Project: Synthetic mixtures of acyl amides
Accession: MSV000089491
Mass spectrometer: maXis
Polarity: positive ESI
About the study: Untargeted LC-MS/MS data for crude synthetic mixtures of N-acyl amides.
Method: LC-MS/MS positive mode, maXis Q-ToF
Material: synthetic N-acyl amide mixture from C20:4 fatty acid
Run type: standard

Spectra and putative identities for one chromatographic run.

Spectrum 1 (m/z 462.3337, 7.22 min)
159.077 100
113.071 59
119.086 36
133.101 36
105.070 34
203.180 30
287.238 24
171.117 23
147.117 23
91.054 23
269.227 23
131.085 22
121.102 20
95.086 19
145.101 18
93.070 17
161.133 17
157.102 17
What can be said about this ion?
Likely formula C26H43N3O4 ([M+H]+, ion C26H44N3O4+). Likely class: Carboxylic acids and derivatives. Estimated probability 0.94.
Peak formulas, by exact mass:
- 91.054 = C7H7+
- 93.070 = C7H9+
- 95.086 = C7H11+
- 105.070 = C8H9+
- 113.071 = C5H9N2O+
- 119.086 = C9H11+
- 121.102 = C9H13+
- 131.085 = C10H11+
- 133.101 = C10H13+
- 145.101 = C11H13+
- 147.117 = C11H15+
- 157.102 = C12H13+
- 159.077 = C6H11N2O3+
- 161.133 = C12H17+
- 171.117 = C13H15+
- 203.180 = C15H23+
- 269.227 = C20H29+
- 287.238 = C20H31O+

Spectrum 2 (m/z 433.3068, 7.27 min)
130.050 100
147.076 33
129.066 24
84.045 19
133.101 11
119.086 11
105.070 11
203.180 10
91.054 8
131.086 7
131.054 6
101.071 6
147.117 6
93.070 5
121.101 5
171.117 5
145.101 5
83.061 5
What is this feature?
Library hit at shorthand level: FA 20:4 amide of glutamine | C25H40N2O4 | [M+H]+. The chain is known only by its carbons and double bonds. (N-acyl amide).
Peak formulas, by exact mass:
- 83.061 = C4H7N2+
- 84.045 = C4H6NO+
- 91.054 = C7H7+
- 93.070 = C7H9+
- 101.071 = C4H9N2O+
- 105.070 = C8H9+
- 119.086 = C9H11+
- 121.101 = C9H13+
- 129.066 = C5H9N2O2+
- 130.050 = C5H8NO3+
- 131.086 = C10H11+
- 133.101 = C10H13+
- 145.101 = C11H13+
- 147.076 = C5H11N2O3+
- 147.117 = C11H15+
- 171.117 = C13H15+
- 203.180 = C15H23+

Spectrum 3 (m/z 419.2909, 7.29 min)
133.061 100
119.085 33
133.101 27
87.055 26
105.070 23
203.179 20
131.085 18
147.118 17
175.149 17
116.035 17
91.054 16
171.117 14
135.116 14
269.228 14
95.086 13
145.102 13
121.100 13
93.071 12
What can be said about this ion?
[M+H]+ of FA 20:4 amide of asparagine, C24H38N2O4; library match, given at the level the spectrum supports. (N-acyl amide).
Peak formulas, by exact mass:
- 87.055 = C3H7N2O+
- 91.054 = C7H7+
- 93.071 = C7H9+
- 95.086 = C7H11+
- 105.070 = C8H9+
- 116.035 = C4H6NO3+
- 119.085 = C9H11+
- 133.061 = C4H9N2O3+
- 133.101 = C10H13+
- 135.116 = C10H15+
- 145.102 = C11H13+
- 147.118 = C11H15+
- 171.117 = C13H15+
- 175.149 = C13H19+
- 203.179 = C15H23+

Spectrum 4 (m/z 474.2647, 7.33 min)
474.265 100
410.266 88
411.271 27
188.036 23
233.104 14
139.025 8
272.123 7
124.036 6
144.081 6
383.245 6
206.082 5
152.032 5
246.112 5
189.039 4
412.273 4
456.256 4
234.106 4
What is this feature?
Likely formula C25H41NO4S ([M+Na]+, ion C25H41NNaO4S+). Likely class: Carboxylic acids and derivatives. Another ion of the same compound would help confirm this. Estimated probability 0.91.
Peak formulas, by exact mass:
- 124.036 = C4H7NNaO2+
- 152.032 = C5H7NNaO3+
- 188.036 = C5H11NNaO3S+
- 206.082 = C11H12NO3+
- 410.266 = C24H37NNaO3+ (loss of CH4OS)
- 456.256 = C25H39NNaO3S+ (loss of H2O)
- 474.265 = precursor

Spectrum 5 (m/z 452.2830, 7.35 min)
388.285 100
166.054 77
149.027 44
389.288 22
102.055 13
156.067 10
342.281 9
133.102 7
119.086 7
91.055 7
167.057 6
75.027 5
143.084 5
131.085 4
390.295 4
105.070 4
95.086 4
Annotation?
Likely formula C25H41NO4S ([M+H]+, ion C25H42NO4S+). Likely class: Carboxylic acids and derivatives. Estimated probability 0.98.
Peak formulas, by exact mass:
- 75.027 = C3H7S+
- 91.055 = C7H7+
- 95.086 = C7H11+
- 102.055 = C4H8NO2+
- 105.070 = C8H9+
- 119.086 = C9H11+
- 131.085 = C10H11+
- 133.102 = C10H13+
- 149.027 = C5H9O3S+
- 166.054 = C5H12NO3S+
- 342.281 = C23H36NO+
- 388.285 = C24H38NO3+ (loss of CH4OS)

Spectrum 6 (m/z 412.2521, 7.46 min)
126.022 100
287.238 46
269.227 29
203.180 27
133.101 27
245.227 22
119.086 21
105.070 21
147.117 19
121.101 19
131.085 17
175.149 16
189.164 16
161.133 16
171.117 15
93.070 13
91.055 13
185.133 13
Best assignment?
Lipid FA 20:4 amide of taurine (C22H37NO4S, [M+H]+), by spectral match. Compound class: N-acyl amide.
Peak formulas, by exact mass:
- 91.055 = C7H7+
- 93.070 = C7H9+
- 105.070 = C8H9+
- 119.086 = C9H11+
- 121.101 = C9H13+
- 126.022 = C2H8NO3S+
- 131.085 = C10H11+
- 133.101 = C10H13+
- 147.117 = C11H15+
- 161.133 = C12H17+
- 171.117 = C13H15+
- 185.133 = C14H17+
- 189.164 = C14H21+
- 203.180 = C15H23+
- 245.227 = C18H29+
- 269.227 = C20H29+
- 287.238 = C20H31O+

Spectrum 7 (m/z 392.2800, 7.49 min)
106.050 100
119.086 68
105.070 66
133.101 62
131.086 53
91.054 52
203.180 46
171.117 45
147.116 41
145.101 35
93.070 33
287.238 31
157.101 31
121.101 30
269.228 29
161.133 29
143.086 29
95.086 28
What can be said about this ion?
Likely formula C23H37NO4 ([M+H]+, ion C23H38NO4+). Likely class: Carboxylic acids and derivatives. Estimated probability 0.97.
Peak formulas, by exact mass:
- 91.054 = C7H7+
- 93.070 = C7H9+
- 95.086 = C7H11+
- 105.070 = C8H9+
- 106.050 = C3H8NO3+
- 119.086 = C9H11+
- 121.101 = C9H13+
- 131.086 = C10H11+
- 133.101 = C10H13+
- 143.086 = C11H11+
- 145.101 = C11H13+
- 147.116 = C11H15+
- 157.101 = C12H13+
- 161.133 = C12H17+
- 171.117 = C13H15+
- 203.180 = C15H23+
- 269.228 = C20H29+
- 287.238 = C20H31O+

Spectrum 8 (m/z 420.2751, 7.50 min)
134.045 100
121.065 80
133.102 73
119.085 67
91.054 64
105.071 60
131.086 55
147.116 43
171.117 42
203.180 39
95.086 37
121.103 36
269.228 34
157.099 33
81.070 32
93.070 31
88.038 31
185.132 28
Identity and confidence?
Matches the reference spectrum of FA 20:4 amide of aspartic acid: C24H37NO5, ion [M+H]+. Compound class: N-acyl amide.
Peak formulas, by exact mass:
- 81.070 = C6H9+
- 88.038 = C3H6NO2+
- 91.054 = C7H7+
- 93.070 = C7H9+
- 95.086 = C7H11+
- 105.071 = C8H9+
- 119.085 = C9H11+
- 121.065 = C8H9O+
- 131.086 = C10H11+
- 133.102 = C10H13+
- 134.045 = C4H8NO4+
- 147.116 = C11H15+
- 171.117 = C13H15+
- 185.132 = C14H17+
- 203.180 = C15H23+

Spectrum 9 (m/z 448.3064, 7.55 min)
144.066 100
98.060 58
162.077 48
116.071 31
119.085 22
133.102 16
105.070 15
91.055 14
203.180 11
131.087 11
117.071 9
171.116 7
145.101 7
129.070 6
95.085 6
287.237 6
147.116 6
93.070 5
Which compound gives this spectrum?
C26H41NO5, seen as [M+H]+: FA 20:4 amide of aminoadipate. (N-acyl amide).
Peak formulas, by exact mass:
- 91.055 = C7H7+
- 93.070 = C7H9+
- 95.085 = C7H11+
- 98.060 = C5H8NO+
- 105.070 = C8H9+
- 116.071 = C5H10NO2+
- 119.085 = C9H11+
- 129.070 = C10H9+
- 131.087 = C10H11+
- 133.102 = C10H13+
- 145.101 = C11H13+
- 147.116 = C11H15+
- 162.077 = C6H12NO4+
- 203.180 = C15H23+
- 287.237 = C20H31O+

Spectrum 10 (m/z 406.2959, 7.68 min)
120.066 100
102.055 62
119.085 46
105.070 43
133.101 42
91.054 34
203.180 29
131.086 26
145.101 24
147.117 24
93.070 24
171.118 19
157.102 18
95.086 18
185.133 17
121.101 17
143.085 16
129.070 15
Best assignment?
Ion formula C24H40NO4+; adduct and structure open. Likely class: Carboxylic acids and derivatives. Estimated probability 1.00.
Peak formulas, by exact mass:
- 91.054 = C7H7+
- 93.070 = C7H9+
- 95.086 = C7H11+
- 102.055 = C4H8NO2+
- 105.070 = C8H9+
- 119.085 = C9H11+
- 120.066 = C4H10NO3+
- 121.101 = C9H13+
- 129.070 = C10H9+
- 131.086 = C10H11+
- 133.101 = C10H13+
- 143.085 = C11H11+
- 145.101 = C11H13+
- 147.117 = C11H15+
- 157.102 = C12H13+
- 171.118 = C13H15+
- 185.133 = C14H17+
- 203.180 = C15H23+

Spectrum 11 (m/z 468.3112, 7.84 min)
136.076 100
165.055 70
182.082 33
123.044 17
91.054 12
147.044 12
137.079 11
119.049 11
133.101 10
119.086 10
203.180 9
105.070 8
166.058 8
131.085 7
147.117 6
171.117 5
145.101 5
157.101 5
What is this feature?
Lipid FA 20:4 amide of tyrosine (C29H41NO4, [M+H]+), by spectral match. (N-acyl amide).
Peak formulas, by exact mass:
- 91.054 = C7H7+
- 105.070 = C8H9+
- 119.049 = C8H7O+
- 119.086 = C9H11+
- 123.044 = C7H7O2+
- 131.085 = C10H11+
- 133.101 = C10H13+
- 136.076 = C8H10NO+
- 145.101 = C11H13+
- 147.044 = C9H7O2+
- 147.117 = C11H15+
- 157.101 = C12H13+
- 165.055 = C9H9O3+
- 171.117 = C13H15+
- 182.082 = C9H12NO3+
- 203.180 = C15H23+

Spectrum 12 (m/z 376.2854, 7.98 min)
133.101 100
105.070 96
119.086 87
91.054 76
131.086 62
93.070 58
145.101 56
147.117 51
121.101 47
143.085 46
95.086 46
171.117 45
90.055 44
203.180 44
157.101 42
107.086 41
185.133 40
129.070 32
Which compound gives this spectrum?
Ion formula C23H38NO3+; adduct and structure open. Likely class: Carboxylic acids and derivatives. Estimated probability 1.00.
Peak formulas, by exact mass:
- 90.055 = C3H8NO2+
- 91.054 = C7H7+
- 93.070 = C7H9+
- 95.086 = C7H11+
- 105.070 = C8H9+
- 107.086 = C8H11+
- 119.086 = C9H11+
- 121.101 = C9H13+
- 129.070 = C10H9+
- 131.086 = C10H11+
- 133.101 = C10H13+
- 143.085 = C11H11+
- 145.101 = C11H13+
- 147.117 = C11H15+
- 157.101 = C12H13+
- 171.117 = C13H15+
- 185.133 = C14H17+
- 203.180 = C15H23+

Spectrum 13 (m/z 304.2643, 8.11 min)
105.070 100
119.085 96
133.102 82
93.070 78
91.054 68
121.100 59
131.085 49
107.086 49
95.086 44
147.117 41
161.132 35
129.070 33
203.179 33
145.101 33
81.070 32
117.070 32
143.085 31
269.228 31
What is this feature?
Tentative: FA 20:4 amide (C20H33NO, [M+H]+). Class: fatty acid amide.
Peak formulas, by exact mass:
- 91.054 = C7H7+
- 93.070 = C7H9+
- 95.086 = C7H11+
- 105.070 = C8H9+
- 107.086 = C8H11+
- 117.070 = C9H9+
- 119.085 = C9H11+
- 131.085 = C10H11+
- 133.102 = C10H13+
- 143.085 = C11H11+
- 145.101 = C11H13+
- 147.117 = C11H15+
- 161.132 = C12H17+
- 269.228 = C20H29+ (loss of H2O + NH3)

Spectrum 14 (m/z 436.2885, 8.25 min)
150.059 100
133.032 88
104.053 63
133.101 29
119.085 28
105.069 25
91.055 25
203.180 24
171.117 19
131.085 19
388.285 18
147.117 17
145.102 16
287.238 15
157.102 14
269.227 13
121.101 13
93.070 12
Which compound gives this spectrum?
Likely formula C25H41NO3S ([M+H]+, ion C25H42NO3S+). Likely class: Carboxylic acids and derivatives. Estimated probability 0.94.
Peak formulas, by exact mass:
- 91.055 = C7H7+
- 93.070 = C7H9+
- 104.053 = C4H10NS+
- 105.069 = C8H9+
- 119.085 = C9H11+
- 121.101 = C9H13+
- 131.085 = C10H11+
- 133.032 = C5H9O2S+
- 133.101 = C10H13+
- 145.102 = C11H13+
- 147.117 = C11H15+
- 150.059 = C5H12NO2S+
- 157.102 = C12H13+
- 171.117 = C13H15+
- 203.180 = C15H23+
- 269.227 = C20H29+
- 287.238 = C20H31O+
- 388.285 = C24H38NO3+ (loss of CH4S)

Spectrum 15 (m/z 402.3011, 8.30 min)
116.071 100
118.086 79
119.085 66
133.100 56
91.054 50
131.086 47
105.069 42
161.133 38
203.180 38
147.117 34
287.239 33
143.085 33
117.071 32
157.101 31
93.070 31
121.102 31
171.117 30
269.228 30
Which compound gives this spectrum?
Ion formula C25H40NO3+; adduct and structure open. Estimated probability 0.99.
Peak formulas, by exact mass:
- 91.054 = C7H7+
- 93.070 = C7H9+
- 105.069 = C8H9+
- 116.071 = C5H10NO2+
- 117.071 = C9H9+
- 118.086 = C5H12NO2+
- 119.085 = C9H11+
- 121.102 = C9H13+
- 131.086 = C10H11+
- 133.100 = C10H13+
- 143.085 = C11H11+
- 147.117 = C11H15+
- 157.101 = C12H13+
- 161.133 = C12H17+
- 171.117 = C13H15+
- 203.180 = C15H23+

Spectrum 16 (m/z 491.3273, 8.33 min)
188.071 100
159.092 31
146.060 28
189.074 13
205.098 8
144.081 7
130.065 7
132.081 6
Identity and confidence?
Ion formula C31H43N2O3+; adduct and structure open. Likely class: Carboxylic acids and derivatives. Estimated probability 1.00.
Peak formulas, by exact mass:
- 130.065 = C9H8N+
- 132.081 = C9H10N+
- 146.060 = C9H8NO+
- 159.092 = C10H11N2+
- 188.071 = C11H10NO2+
- 205.098 = C11H13N2O2+

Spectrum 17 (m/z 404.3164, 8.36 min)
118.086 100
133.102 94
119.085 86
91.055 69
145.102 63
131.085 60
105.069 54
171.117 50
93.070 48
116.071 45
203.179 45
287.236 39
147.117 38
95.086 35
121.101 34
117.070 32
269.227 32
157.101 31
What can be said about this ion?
Likely formula C25H41NO3 ([M+H]+, ion C25H42NO3+). Likely class: Carboxylic acids and derivatives. Estimated probability 0.96.
Peak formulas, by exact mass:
- 91.055 = C7H7+
- 93.070 = C7H9+
- 95.086 = C7H11+
- 105.069 = C8H9+
- 116.071 = C5H10NO2+
- 117.070 = C9H9+
- 118.086 = C5H12NO2+
- 119.085 = C9H11+
- 121.101 = C9H13+
- 131.085 = C10H11+
- 133.102 = C10H13+
- 145.102 = C11H13+
- 147.117 = C11H15+
- 157.101 = C12H13+
- 171.117 = C13H15+
- 203.179 = C15H23+
- 269.227 = C20H29+
- 287.236 = C20H31O+

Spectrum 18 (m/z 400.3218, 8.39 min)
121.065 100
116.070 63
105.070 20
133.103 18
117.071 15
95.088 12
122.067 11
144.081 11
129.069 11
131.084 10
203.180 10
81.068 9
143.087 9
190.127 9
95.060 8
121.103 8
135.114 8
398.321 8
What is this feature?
Likely formula C26H41NO2 ([M+H]+, ion C26H42NO2+). Estimated probability 0.90.
Peak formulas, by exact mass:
- 105.070 = C8H9+
- 116.070 = C5H10NO2+
- 121.065 = C8H9O+
- 203.180 = C15H23+

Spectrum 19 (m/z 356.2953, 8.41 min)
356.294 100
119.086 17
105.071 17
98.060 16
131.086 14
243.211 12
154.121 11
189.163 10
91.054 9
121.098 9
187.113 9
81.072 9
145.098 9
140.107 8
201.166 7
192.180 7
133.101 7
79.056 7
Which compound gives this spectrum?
Ion formula C24H38NO+; adduct and structure open. Estimated probability 0.97.
Peak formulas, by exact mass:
- 91.054 = C7H7+
- 98.060 = C5H8NO+
- 105.071 = C8H9+
- 119.086 = C9H11+
- 131.086 = C10H11+
- 133.101 = C10H13+
- 140.107 = C8H14NO+
- 187.113 = C13H15O+
- 243.211 = C18H27+
- 356.294 = precursor

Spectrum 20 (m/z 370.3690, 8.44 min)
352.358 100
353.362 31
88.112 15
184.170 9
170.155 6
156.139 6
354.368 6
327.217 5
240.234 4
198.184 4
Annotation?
Ion formula C23H48NO2+; adduct and structure open. Estimated probability 1.00.
Peak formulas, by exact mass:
- 88.112 = C5H14N+
- 156.139 = C9H18NO+
- 170.155 = C10H20NO+
- 184.170 = C11H22NO+
- 352.358 = C23H46NO+ (loss of H2O)

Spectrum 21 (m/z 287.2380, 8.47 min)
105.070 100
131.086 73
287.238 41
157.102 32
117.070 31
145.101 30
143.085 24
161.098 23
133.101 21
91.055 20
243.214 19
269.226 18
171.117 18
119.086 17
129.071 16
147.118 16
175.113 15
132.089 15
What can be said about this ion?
Ion formula C20H31O+; adduct and structure open. Estimated probability 1.00.
Peak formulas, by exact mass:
- 91.055 = C7H7+
- 105.070 = C8H9+
- 117.070 = C9H9+
- 119.086 = C9H11+
- 129.071 = C10H9+
- 131.086 = C10H11+
- 133.101 = C10H13+
- 143.085 = C11H11+
- 145.101 = C11H13+
- 147.118 = C11H15+
- 157.102 = C12H13+
- 171.117 = C13H15+
- 175.113 = C12H15O+
- 269.226 = C20H29+ (loss of H2O)
- 287.238 = precursor

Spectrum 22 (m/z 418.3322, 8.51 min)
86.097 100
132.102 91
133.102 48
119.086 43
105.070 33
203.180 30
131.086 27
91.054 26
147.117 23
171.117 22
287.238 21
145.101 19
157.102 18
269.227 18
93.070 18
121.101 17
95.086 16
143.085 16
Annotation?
Ion formula C26H44NO3+; adduct and structure open. Likely class: Carboxylic acids and derivatives. Estimated probability 1.00.
Peak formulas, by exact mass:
- 86.097 = C5H12N+
- 91.054 = C7H7+
- 93.070 = C7H9+
- 95.086 = C7H11+
- 105.070 = C8H9+
- 119.086 = C9H11+
- 121.101 = C9H13+
- 131.086 = C10H11+
- 132.102 = C6H14NO2+
- 133.102 = C10H13+
- 143.085 = C11H11+
- 145.101 = C11H13+
- 147.117 = C11H15+
- 157.102 = C12H13+
- 171.117 = C13H15+
- 203.180 = C15H23+
- 269.227 = C20H29+
- 287.238 = C20H31O+

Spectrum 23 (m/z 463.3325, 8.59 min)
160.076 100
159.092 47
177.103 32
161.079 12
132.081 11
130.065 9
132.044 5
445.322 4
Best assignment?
Ion formula C30H43N2O2+; adduct and structure open. Likely class: Indoles and derivatives. Estimated probability 1.00.
Peak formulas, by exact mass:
- 130.065 = C9H8N+
- 132.044 = C8H6NO+
- 132.081 = C9H10N+
- 159.092 = C10H11N2+
- 160.076 = C10H10NO+
- 177.103 = C10H13N2O+
- 445.322 = C30H41N2O+ (loss of H2O)

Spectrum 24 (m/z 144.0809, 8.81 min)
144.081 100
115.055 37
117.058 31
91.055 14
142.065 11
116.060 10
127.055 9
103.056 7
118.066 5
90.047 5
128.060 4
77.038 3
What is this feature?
Ion formula C10H10N+; adduct and structure open. Likely class: Indoles and derivatives. Estimated probability 1.00.
Peak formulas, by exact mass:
- 77.038 = C6H5+ (loss of C4H5N)
- 90.047 = C7H6+•
- 115.055 = C9H7+ (loss of CH3N)
- 117.058 = C8H7N+•
- 118.066 = C8H8N+ (loss of C2H2)
- 127.055 = C10H7+ (loss of NH3)

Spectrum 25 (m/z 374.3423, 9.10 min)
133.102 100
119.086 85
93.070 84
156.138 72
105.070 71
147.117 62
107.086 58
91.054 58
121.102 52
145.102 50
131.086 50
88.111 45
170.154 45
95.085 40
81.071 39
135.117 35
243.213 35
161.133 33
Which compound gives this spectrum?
Ion formula C25H44NO+; adduct and structure open. Likely class: Fatty Acyls. Estimated probability 1.00.
Peak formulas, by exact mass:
- 81.071 = C6H9+
- 88.111 = C5H14N+
- 91.054 = C7H7+
- 93.070 = C7H9+
- 95.085 = C7H11+
- 105.070 = C8H9+
- 107.086 = C8H11+
- 119.086 = C9H11+
- 121.102 = C9H13+
- 131.086 = C10H11+
- 133.102 = C10H13+
- 135.117 = C10H15+
- 145.102 = C11H13+
- 147.117 = C11H15+
- 156.138 = C9H18NO+
- 161.133 = C12H17+
- 170.154 = C10H20NO+

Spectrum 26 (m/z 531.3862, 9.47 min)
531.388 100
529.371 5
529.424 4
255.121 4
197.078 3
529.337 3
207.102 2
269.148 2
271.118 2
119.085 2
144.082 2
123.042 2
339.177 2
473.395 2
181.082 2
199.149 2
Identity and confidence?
No confident match or formula.

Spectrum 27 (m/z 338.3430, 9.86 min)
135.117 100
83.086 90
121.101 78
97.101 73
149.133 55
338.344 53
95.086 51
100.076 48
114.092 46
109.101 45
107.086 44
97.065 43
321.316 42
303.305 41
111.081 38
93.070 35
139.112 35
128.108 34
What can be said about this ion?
Ion formula C22H44NO+; adduct and structure open. Likely class: Fatty Acyls. Estimated probability 1.00.
Peak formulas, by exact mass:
- 83.086 = C6H11+
- 93.070 = C7H9+
- 95.086 = C7H11+
- 97.065 = C6H9O+
- 97.101 = C7H13+
- 100.076 = C5H10NO+
- 107.086 = C8H11+
- 109.101 = C8H13+
- 111.081 = C7H11O+
- 114.092 = C6H12NO+
- 121.101 = C9H13+
- 128.108 = C7H14NO+
- 135.117 = C10H15+
- 139.112 = C9H15O+
- 149.133 = C11H17+
- 303.305 = C22H39+ (loss of H2O + NH3)
- 321.316 = C22H41O+ (loss of NH3)
- 338.344 = precursor
